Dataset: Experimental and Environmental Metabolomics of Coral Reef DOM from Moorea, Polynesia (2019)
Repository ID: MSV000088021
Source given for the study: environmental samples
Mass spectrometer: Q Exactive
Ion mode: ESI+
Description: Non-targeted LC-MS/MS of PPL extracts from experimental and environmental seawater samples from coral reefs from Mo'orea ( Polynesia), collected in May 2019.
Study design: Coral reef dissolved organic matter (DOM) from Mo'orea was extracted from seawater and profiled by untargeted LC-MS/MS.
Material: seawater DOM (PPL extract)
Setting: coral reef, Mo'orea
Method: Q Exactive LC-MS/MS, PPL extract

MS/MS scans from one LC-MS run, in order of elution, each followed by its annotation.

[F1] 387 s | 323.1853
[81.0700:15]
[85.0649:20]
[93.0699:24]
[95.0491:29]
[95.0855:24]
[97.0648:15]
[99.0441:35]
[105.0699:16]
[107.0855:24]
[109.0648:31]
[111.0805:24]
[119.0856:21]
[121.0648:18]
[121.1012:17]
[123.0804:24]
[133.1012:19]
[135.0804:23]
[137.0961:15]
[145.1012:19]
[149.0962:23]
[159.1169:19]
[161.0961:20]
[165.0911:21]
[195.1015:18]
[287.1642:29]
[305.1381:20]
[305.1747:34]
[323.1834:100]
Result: Unassigned.

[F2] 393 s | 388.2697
[85.0649:12] "C5H9O+"
[93.0699:14] "C7H9+"
[95.0855:18] "C7H11+"
[99.0441:25] "C5H7O2+"
[101.0597:12] "C5H9O2+"
[107.0855:14] "C8H11+"
[109.0648:15] "C7H9O+"
[111.0804:15] "C7H11O+"
[119.0855:23] "C9H11+"
[121.1012:16]
[123.0804:15]
[125.0961:16]
[133.1012:21]
[139.0753:13] "C8H11O2+"
[145.1012:14]
[147.1168:12]
[151.1118:14]
[153.0911:11]
[159.1169:11]
[165.0911:29]
[167.1068:18]
[173.1326:28] "C13H17+"
[183.1016:100] "C10H15O3+"
[259.1693:18] "C17H23O2+"
[299.2005:27] "C20H27O2+ loss of H11NO4"
[317.2110:69] "C20H29O3+ loss of H9NO3"
[335.2216:81] "C20H31O4+ loss of 2 H2O + NH3"
[353.2319:28] "C20H33O5+ loss of H2O + NH3"
Result: Ion C20H38NO6+, likely [M+NH4]+ of C20H34O6; structure open.

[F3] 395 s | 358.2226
[93.0699:21] "C7H9+"
[95.0492:20] "C6H7O+"
[95.0856:24] "C7H11+"
[99.0441:46] "C5H7O2+"
[107.0856:23] "C8H11+"
[109.0649:29] "C7H9O+"
[111.0805:22] "C7H11O+"
[123.0804:23]
[125.0598:20] "C7H9O2+"
[125.0961:24]
[127.0754:21]
[133.1012:24]
[139.0754:22] "C8H11O2+"
[141.0910:22] "C8H13O2+"
[149.0962:28]
[151.1118:24]
[153.0911:21]
[165.0911:29]
[167.1068:48]
[179.1067:25] "C11H15O2+"
[183.1018:37] "C10H15O3+"
[225.1479:23] "C13H21O3+"
[263.1642:24] "C16H23O3+ loss of C2H9NO3"
[269.1539:22] "C18H21O2+ loss of H11NO4"
[287.1644:53] "C18H23O3+ loss of H9NO3"
[305.1747:96] "C18H25O4+ loss of 2 H2O + NH3"
[323.1852:100] "C18H27O5+ loss of H2O + NH3"
[341.1961:35] "C18H29O6+ loss of NH3"
Result: Ion C18H32NO6+, likely [M+NH4]+ of C18H28O6; structure open.

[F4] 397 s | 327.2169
[81.0700:15] "C6H9+"
[93.0699:20] "C7H9+"
[95.0855:28] "C7H11+"
[99.0441:20] "C5H7O2+"
[101.0597:27] "C5H9O2+"
[105.0699:18] "C8H9+"
[107.0855:22] "C8H11+"
[109.0648:14] "C7H9O+"
[109.1012:15] "C8H13+"
[111.0804:26] "C7H11O+"
[119.0855:18] "C9H11+"
[121.1012:21]
[123.0804:19]
[125.0961:12]
[135.1168:14] "C10H15+"
[139.0753:17] "C8H11O2+"
[145.1012:14]
[147.1168:56]
[159.1169:12]
[165.0911:30]
[167.1067:13]
[183.1016:100] "C10H15O3+"
[273.1490:15]
[273.1850:25] "C18H25O2+ loss of 3 H2O"
[291.1595:14]
[291.1956:32] "C18H27O3+ loss of 2 H2O"
[309.1696:13]
[309.2062:31] "C18H29O4+ loss of H2O"
Result: Ion formula C18H31O5+; adduct and structure open.

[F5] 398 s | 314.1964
[93.0699:12] "C7H9+"
[95.0855:15] "C7H11+"
[99.0441:24] "C5H7O2+"
[101.0597:13] "C5H9O2+"
[109.0648:14] "C7H9O+"
[119.0855:16] "C9H11+"
[123.0804:11]
[125.0597:14] "C7H9O2+"
[133.1012:20]
[151.1117:58]
[153.0910:22]
[165.0911:12]
[167.1067:12]
[173.1325:14] "C13H17+"
[175.1118:16]
[179.1066:100] "C11H15O2+"
[183.1017:25] "C10H15O3+"
[197.1169:23] "C11H17O3+"
[197.1328:12] "C15H17+"
[209.1172:28] "C12H17O3+"
[215.1432:20] "C15H19O+ loss of CH9NO4"
[221.1173:13] "C13H17O3+ loss of C3H11NO2"
[233.1537:50] "C15H21O2+ loss of CH7NO3"
[239.1278:18] "C13H19O4+ loss of C3H9NO"
[251.1641:20] "C15H23O3+ loss of CH5NO2"
[261.1483:27] "C16H21O3+ loss of 2 H2O + NH3"
[279.1591:44] "C16H23O4+ loss of H2O + NH3"
[297.1693:40] "C16H25O5+ loss of NH3"
Result: Ion C16H28NO5+, likely [M+NH4]+ of C16H24O5; structure open.

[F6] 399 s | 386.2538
[85.0649:22] "C5H9O+"
[93.0699:26] "C7H9+"
[95.0492:42] "C6H7O+"
[95.0855:23] "C7H11+"
[99.0441:58] "C5H7O2+"
[107.0855:26] "C8H11+"
[109.0648:40] "C7H9O+"
[121.1012:23]
[123.0804:36]
[125.0597:26] "C7H9O2+"
[125.0961:35]
[133.1012:21]
[135.0804:20]
[141.0910:26] "C8H13O2+"
[149.0962:25]
[151.0754:24] "C9H11O2+"
[153.0910:36]
[165.0911:44]
[167.1067:50]
[169.0862:24] "C9H13O3+"
[181.1223:19] "C11H17O2+"
[183.1016:100] "C10H15O3+"
[209.1170:23] "C12H17O3+"
[315.1955:37] "C20H27O3+ loss of H9NO3"
[333.1691:22]
[333.2061:67] "C20H29O4+ loss of 2 H2O + NH3"
[351.1791:30]
[351.2168:68] "C20H31O5+ loss of H2O + NH3"
Result: Ion C20H36NO6+, likely [M+NH4]+ of C20H32O6; structure open.

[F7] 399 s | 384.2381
[93.0699:18] "C7H9+"
[95.0491:21] "C6H7O+"
[95.0855:15] "C7H11+"
[99.0441:51] "C5H7O2+"
[107.0855:18] "C8H11+"
[109.0648:29] "C7H9O+"
[119.0855:16] "C9H11+"
[121.1012:17]
[123.0804:24]
[125.0597:28] "C7H9O2+"
[127.0753:19]
[135.0804:26]
[145.1012:16]
[149.0961:24]
[151.0754:16] "C9H11O2+"
[153.0910:16]
[165.0910:51]
[167.1067:28]
[183.1016:100] "C10H15O3+"
[205.1223:18] "C13H17O2+"
[209.1168:18] "C12H17O3+"
[221.1171:16] "C13H17O3+"
[249.1477:15]
[313.1792:28] "C20H25O3+ loss of H9NO3"
[331.1538:15]
[331.1907:68] "C20H27O4+ loss of 2 H2O + NH3"
[349.1637:20]
[349.2013:77] "C20H29O5+ loss of H2O + NH3"
Result: Ion C20H34NO6+, likely [M+NH4]+ of C20H30O6; structure open.

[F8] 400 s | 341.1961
[81.0701:43] "C6H9+"
[85.0649:60] "C5H9O+"
[93.0699:57] "C7H9+"
[95.0492:50] "C6H7O+"
[95.0855:51] "C7H11+"
[97.0648:48] "C6H9O+"
[99.0441:73] "C5H7O2+"
[101.0597:54] "C5H9O2+"
[107.0856:55] "C8H11+"
[109.0648:64] "C7H9O+"
[111.0805:100] "C7H11O+"
[119.0856:53] "C9H11+"
[121.1012:41]
[123.0804:48]
[133.1012:72]
[139.0754:36] "C8H11O2+"
[145.1012:40]
[149.0962:48]
[159.1169:54]
[161.0963:41] "C11H13O+"
[165.0911:40]
[177.1275:62] "C12H17O+"
[179.1060:40] "C11H15O2+"
[183.1008:37] "C10H15O3+"
[269.1541:41] "C18H21O2+ loss of H8O4"
[287.1617:88]
[305.1715:91]
[323.1801:42]
Result: Ion formula C18H29O6+; adduct and structure open. Another ion of the same compound would help confirm this.

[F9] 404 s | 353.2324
[81.0700:32] "C6H9+"
[85.0649:31] "C5H9O+"
[93.0699:45] "C7H9+"
[95.0855:48] "C7H11+"
[99.0441:51] "C5H7O2+"
[107.0855:45] "C8H11+"
[109.0648:43] "C7H9O+"
[109.1012:30] "C8H13+"
[119.0856:48] "C9H11+"
[121.1012:100]
[123.0804:57]
[133.1012:62]
[135.0804:34]
[145.1012:31]
[147.1168:30]
[151.1118:70]
[153.0910:30]
[159.1169:43]
[165.0911:34]
[173.1326:40] "C13H17+"
[179.1067:26] "C11H15O2+"
[183.1018:51] "C10H15O3+"
[199.1481:40]
[217.1589:41] "C15H21O+"
[235.1693:84] "C15H23O2+"
[299.2002:55] "C20H27O2+ loss of 3 H2O"
[317.2109:92] "C20H29O3+ loss of 2 H2O"
[335.2215:44] "C20H31O4+ loss of H2O"
Result: Ion C20H33O5+, likely [M+H]+ of C20H32O5; structure open.

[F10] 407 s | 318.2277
[85.0648:23] "C5H9O+"
[93.0698:41] "C7H9+"
[95.0855:8] "C7H11+"
[99.0440:28] "C5H7O2+"
[105.0698:11] "C8H9+"
[107.0855:14] "C8H11+"
[109.0648:26] "C7H9O+"
[111.0804:13] "C7H11O+"
[113.0596:10] "C6H9O2+"
[123.0803:35]
[125.0960:11]
[133.1011:73]
[135.0803:25]
[141.0909:9] "C8H13O2+"
[147.1168:9]
[149.0961:10]
[151.1117:92]
[157.1011:11] "C12H13+"
[169.1222:82] "C10H17O2+"
[173.1324:18] "C13H17+"
[175.1116:41]
[191.1429:17] "C13H19O+"
[193.1222:11]
[197.1323:9]
[207.1379:7] "C13H19O2+"
[215.1430:23] "C15H19O+"
[233.1535:72] "C15H21O2+ loss of CH11NO3"
[251.1641:100] "C15H23O3+ loss of CH9NO2"
Result: Ion C16H32NO5+, likely [M+NH4]+ of C16H28O5; structure open.

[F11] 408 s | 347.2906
[81.0701:5] "C6H9+"
[85.0649:4] "C5H9O+"
[93.0699:6] "C7H9+"
[95.0492:5] "C6H7O+"
[95.0855:6] "C7H11+"
[98.0964:13] "C6H12N+"
[99.0440:10] "C5H7O2+"
[105.0699:4]
[107.0855:6] "C8H11+"
[109.0648:9] "C7H9O+"
[114.0914:5] "C6H12NO+"
[116.1071:4] "C6H14NO+"
[119.0855:5] "C9H11+"
[121.0648:4]
[123.0804:6]
[133.1012:5]
[135.0804:7]
[145.1012:4]
[149.0963:5]
[151.1118:4]
[156.1384:30] "C9H18NO+"
[165.0911:4]
[174.1489:100] "C9H20NO2+"
[181.0862:7] "C10H13O3+"
[214.1802:56] "C12H24NO2+"
[311.1646:4]
[329.1749:5]
[347.2906:20] "C18H39N2O4+ (precursor)"
Result: Ion formula C18H39N2O4+; adduct and structure open.

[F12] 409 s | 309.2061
[81.0700:44] "C6H9+"
[85.0649:41] "C5H9O+"
[93.0699:55] "C7H9+"
[95.0491:38] "C6H7O+"
[95.0855:55] "C7H11+"
[97.0648:38] "C6H9O+"
[99.0441:100] "C5H7O2+"
[105.0699:37] "C8H9+"
[107.0855:63] "C8H11+"
[109.0648:66] "C7H9O+"
[111.0804:38] "C7H11O+"
[119.0855:43] "C9H11+"
[121.1011:52]
[123.0804:72]
[125.0961:94]
[133.1012:53]
[135.0804:45]
[141.0910:46] "C8H13O2+"
[145.1012:43]
[149.0962:38]
[151.1118:38]
[157.1012:36] "C12H13+"
[165.0911:37]
[167.1067:43]
[273.1483:39]
[273.1844:37] "C18H25O2+ loss of 2 H2O"
[291.1588:47]
[291.1949:40] "C18H27O3+ loss of H2O"
Result: Ion formula C18H29O4+; adduct and structure open.

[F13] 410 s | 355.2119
[93.0699:32] "C7H9+"
[95.0855:30] "C7H11+"
[99.0440:30] "C5H7O2+"
[101.0597:37] "C5H9O2+"
[107.0855:25] "C8H11+"
[109.0648:23] "C7H9O+"
[111.0804:32] "C7H11O+"
[119.0855:25] "C9H11+"
[121.1011:22]
[123.0804:29]
[125.0597:35] "C7H9O2+"
[133.1012:48]
[139.0753:29] "C8H11O2+"
[145.1011:23]
[147.1168:28]
[153.0910:27]
[157.1010:24] "C12H13+"
[163.1118:25] "C11H15O+"
[165.0910:46]
[175.1118:56] "C12H15O+"
[183.1016:100] "C10H15O3+"
[193.1223:48] "C12H17O2+"
[259.1693:22] "C17H23O2+ loss of C2H8O4"
[283.1694:53] "C19H23O2+ loss of H8O4"
[301.1800:91] "C19H25O3+ loss of 3 H2O"
[319.1904:94] "C19H27O4+ loss of 2 H2O"
[337.2010:90] "C19H29O5+ loss of H2O"
[355.2109:23] "C19H31O6+ (precursor)"
Result: Ion formula C19H31O6+; adduct and structure open.

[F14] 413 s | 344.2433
[99.0440:95] "C5H7O2+"
[107.0855:27] "C8H11+"
[109.0648:33] "C7H9O+"
[111.0804:27] "C7H11O+"
[123.0804:53]
[125.0961:59]
[127.0753:25]
[133.1012:25]
[135.0804:28]
[141.0909:35] "C8H13O2+"
[151.1117:36]
[153.0910:40]
[165.0910:26]
[167.1066:34]
[181.1223:26] "C11H17O2+"
[183.1016:64] "C10H15O3+"
[189.1273:31] "C13H17O+"
[191.1066:25]
[209.1171:28]
[231.1380:42] "C15H19O2+"
[249.1485:100] "C15H21O3+ loss of C3H13NO2"
[251.1644:28] "C15H23O3+ loss of C3H11NO2"
[267.1593:42] "C15H23O4+ loss of C3H11NO"
[291.1595:27]
[291.1956:55] "C18H27O3+ loss of 2 H2O + NH3"
[309.1698:43]
[309.2063:65] "C18H29O4+ loss of H2O + NH3"
[327.1811:29]
Result: Ion C18H34NO5+, likely [M+NH4]+ of C18H30O5; structure open.

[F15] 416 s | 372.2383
[93.0699:18] "C7H9+"
[95.0855:17] "C7H11+"
[99.0441:27] "C5H7O2+"
[101.0597:14] "C5H9O2+"
[107.0855:16] "C8H11+"
[109.0648:25] "C7H9O+"
[111.0804:16] "C7H11O+"
[119.0855:14] "C9H11+"
[123.0804:22]
[125.0597:20] "C7H9O2+"
[133.1012:19]
[135.0804:15]
[139.0754:17] "C8H11O2+"
[142.1591:36]
[149.0963:15]
[151.1118:14]
[153.0911:22]
[165.0911:37]
[167.1067:17]
[175.1118:25] "C12H15O+"
[183.1016:100] "C10H15O3+"
[193.1223:21] "C12H17O2+"
[283.1693:22] "C19H23O2+ loss of H11NO4"
[301.1798:51] "C19H25O3+ loss of H9NO3"
[305.1748:16] "C18H25O4+ loss of CH9NO2"
[319.1903:74] "C19H27O4+ loss of 2 H2O + NH3"
[337.2007:96] "C19H29O5+ loss of H2O + NH3"
[355.2118:34] "C19H31O6+ loss of NH3"
Result: Ion formula C19H34NO6+; adduct and structure open.

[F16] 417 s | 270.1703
[81.0700:5] "C6H9+"
[93.0699:8] "C7H9+"
[95.0855:7] "C7H11+"
[99.0440:6] "C5H7O2+"
[105.0699:8] "C8H9+"
[107.0855:22] "C8H11+"
[111.0440:14] "C6H7O2+"
[123.0440:26] "C7H7O2+"
[125.0597:7] "C7H9O2+"
[125.0960:5]
[131.0855:6]
[137.0597:6] "C8H9O2+"
[139.0389:7] "C7H7O3+"
[147.1167:5]
[157.1012:11] "C12H13+"
[159.0804:12] "C11H11O+"
[171.1168:15] "C13H15+ loss of CH9NO4"
[173.0961:7] "C12H13O+ loss of C2H11NO3"
[173.1323:5] "C13H17+ loss of CH7NO4"
[175.1117:21] "C12H15O+ loss of C2H9NO3"
[177.0910:9] "C11H13O2+ loss of C3H11NO2"
[181.1010:11] "C14H13+ loss of H11NO4"
[189.1273:11] "C13H17O+ loss of CH7NO3"
[199.1116:92] "C14H15O+ loss of H9NO3"
[209.1173:9] "C12H17O3+ loss of C2H7NO"
[217.1223:100] "C14H17O2+ loss of 2 H2O + NH3"
[235.1328:85] "C14H19O3+ loss of H2O + NH3"
[253.1434:38] "C14H21O4+ loss of NH3"
Result: Ion C14H24NO4+, likely [M+NH4]+ of C14H20O4; structure open.

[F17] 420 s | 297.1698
[81.0701:40] "C6H9+"
[85.0649:61] "C5H9O+"
[93.0699:49] "C7H9+"
[95.0492:37] "C6H7O+"
[95.0855:96] "C7H11+"
[99.0440:87] "C5H7O2+"
[107.0855:55] "C8H11+"
[109.0648:70] "C7H9O+"
[111.0804:57] "C7H11O+"
[119.0855:59] "C9H11+"
[121.1012:41]
[123.0804:41]
[125.0597:83] "C7H9O2+"
[125.0960:53]
[133.1011:54]
[149.0961:40]
[151.1118:95]
[153.0910:40]
[159.1170:40]
[167.1067:74]
[175.1118:42]
[179.1066:85] "C11H15O2+"
[203.1066:37]
[221.1173:40]
[239.1275:37]
[243.1382:38]
[261.1487:100] "C16H21O3+ loss of 2 H2O"
[279.1593:86] "C16H23O4+ loss of H2O"
Result: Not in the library, but it fragments like Walleminone (C=C1CC(O)C(O)C(C)C(=O)CC2C1CC2(C)C) offset by +43.9898 = +CO2. So [M+H]+ of C16H24O5. The link is tentative.

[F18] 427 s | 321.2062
[81.0700:46] "C6H9+"
[85.0649:94] "C5H9O+"
[93.0699:99] "C7H9+"
[95.0491:58] "C6H7O+"
[95.0855:65] "C7H11+"
[99.0440:92] "C5H7O2+"
[105.0699:58] "C8H9+"
[107.0855:62] "C8H11+"
[109.0648:100] "C7H9O+"
[111.0804:53] "C7H11O+"
[119.0855:56] "C9H11+"
[121.0648:46]
[123.0804:76]
[133.1012:78]
[135.0804:77]
[145.1012:69]
[149.0962:47]
[151.0754:63] "C9H11O2+"
[151.1117:50]
[159.1169:44]
[161.0961:52] "C11H13O+"
[163.1118:46] "C11H15O+"
[175.1117:56] "C12H15O+"
[221.1533:43] "C14H21O2+"
[285.1847:65] "C19H25O2+ loss of 2 H2O"
[303.1589:53]
[303.1953:91] "C19H27O3+ loss of H2O"
[321.2056:70] "C19H29O4+ (precursor)"
Result: Ion formula C19H29O4+; adduct and structure open.

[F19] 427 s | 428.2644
[85.0649:27] "C5H9O+"
[93.0699:31] "C7H9+"
[95.0492:43] "C6H7O+"
[95.0856:32] "C7H11+"
[99.0441:100] "C5H7O2+"
[101.0598:27] "C5H9O2+"
[107.0855:34] "C8H11+"
[109.0649:56] "C7H9O+"
[111.0805:30] "C7H11O+"
[119.0856:27] "C9H11+"
[123.0805:42]
[125.0598:37] "C7H9O2+"
[125.0961:26]
[127.0753:35]
[133.1012:29]
[135.0805:37]
[139.0754:27] "C8H11O2+"
[149.0963:38]
[153.0911:57]
[165.0911:57]
[167.1068:51]
[183.1017:90] "C10H15O3+"
[193.1224:34] "C12H17O2+"
[205.1224:27] "C13H17O2+"
[211.1326:77] "C12H19O3+"
[357.2069:27] "C22H29O4+ loss of H9NO3"
[375.2174:46] "C22H31O5+ loss of 2 H2O + NH3"
[393.2283:42] "C22H33O6+ loss of H2O + NH3"
Result: Ion C22H38NO7+, likely [M+NH4]+ of C22H34O7; structure open.

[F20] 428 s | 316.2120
[85.0649:15] "C5H9O+"
[93.0699:5] "C7H9+"
[95.0855:5] "C7H11+"
[99.0441:43] "C5H7O2+"
[107.0855:5] "C8H11+"
[109.0648:12] "C7H9O+"
[113.0597:6] "C6H9O2+"
[123.0804:6]
[125.0597:6] "C7H9O2+"
[135.0804:15]
[137.0961:8]
[145.1012:7]
[149.0962:6]
[151.1117:5]
[163.1118:11] "C11H15O+"
[167.1067:8]
[173.0961:9] "C12H13O+"
[187.1118:6] "C13H15O+"
[189.1274:13] "C13H17O+"
[191.1066:23]
[193.1223:5]
[205.1223:51] "C13H17O2+"
[213.1275:10] "C15H17O+"
[223.1329:100] "C13H19O3+ loss of C3H11NO2"
[231.1380:75] "C15H19O2+ loss of CH11NO3"
[249.1485:60] "C15H21O3+ loss of CH9NO2"
[267.1591:47] "C15H23O4+ loss of CH7NO"
[281.1747:5] "C16H25O4+ loss of H2O + NH3"
Result: Ion C16H30NO5+, likely [M+NH4]+ of C16H26O5; structure open.

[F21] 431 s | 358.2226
[85.0649:15] "C5H9O+"
[95.0855:16] "C7H11+"
[97.0648:27] "C6H9O+"
[99.0441:21] "C5H7O2+"
[101.0597:18] "C5H9O2+"
[107.0855:17] "C8H11+"
[109.0648:13] "C7H9O+"
[111.0804:18] "C7H11O+"
[127.0754:16]
[139.0754:12] "C8H11O2+"
[145.1012:14]
[149.0962:15]
[155.1067:13] "C9H15O2+"
[159.1169:16]
[163.1118:12] "C11H15O+"
[165.0911:12]
[167.1068:28]
[177.1274:18] "C12H17O+"
[183.1017:18] "C10H15O3+"
[187.1117:12] "C13H15O+"
[195.1379:19] "C12H19O2+"
[205.1224:47]
[223.1329:56] "C13H19O3+"
[241.1433:100] "C13H21O4+"
[259.1515:14]
[305.1742:17] "C18H25O4+ loss of 2 H2O + NH3"
[323.1846:20] "C18H27O5+ loss of H2O + NH3"
[341.1964:20] "C18H29O6+ loss of NH3"
Result: Ion formula C18H32NO6+; adduct and structure open.

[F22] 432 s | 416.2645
[85.0649:51] "C5H9O+"
[93.0699:17] "C7H9+"
[95.0492:16] "C6H7O+"
[95.0855:20] "C7H11+"
[99.0441:35] "C5H7O2+"
[107.0856:18] "C8H11+"
[109.0648:24] "C7H9O+"
[111.0804:12] "C7H11O+"
[119.0856:12] "C9H11+"
[121.1012:43]
[123.0805:19]
[125.0598:18] "C7H9O2+"
[125.0961:15]
[127.0754:11]
[133.1012:13]
[135.0804:12]
[137.0961:11]
[139.0754:12] "C8H11O2+"
[139.1118:21] "C9H15O+"
[149.0962:23]
[151.1118:11]
[153.0911:18]
[165.0911:33]
[167.1068:79]
[183.1017:100] "C10H15O3+"
[221.1172:11] "C13H17O3+"
[331.1903:23] "C20H27O4+ loss of CH11NO3"
[349.2012:34] "C20H29O5+ loss of CH9NO2"
Result: Ion C21H38NO7+, likely [M+NH4]+ of C21H34O7; structure open.
